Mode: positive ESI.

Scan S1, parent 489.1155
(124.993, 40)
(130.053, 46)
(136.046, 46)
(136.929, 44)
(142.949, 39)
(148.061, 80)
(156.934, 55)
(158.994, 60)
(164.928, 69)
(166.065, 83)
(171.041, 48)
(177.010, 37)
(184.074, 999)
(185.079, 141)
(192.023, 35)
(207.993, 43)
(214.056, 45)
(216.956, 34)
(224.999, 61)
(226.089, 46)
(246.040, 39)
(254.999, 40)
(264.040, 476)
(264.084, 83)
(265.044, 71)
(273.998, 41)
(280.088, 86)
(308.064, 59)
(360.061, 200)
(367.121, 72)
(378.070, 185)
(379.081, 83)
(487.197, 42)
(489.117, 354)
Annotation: The ion is C14H27N4O11P2+. Confidence 1.00. Retention time: 3.3 min.
Peaks:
  489.117 precursor
  148.061 C5H10NO4+

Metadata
Sample origin: Homo sapiens
Mass spectrometer: maXis
Study design: Metabolomics of human cystic fibrosis lung tissue samples analysed by mass spectrometry.
Material: lung tissue
Method: maXis instrument
Clinical group: cystic fibrosis
Study: CysticFibrosis LungTissue
MassIVE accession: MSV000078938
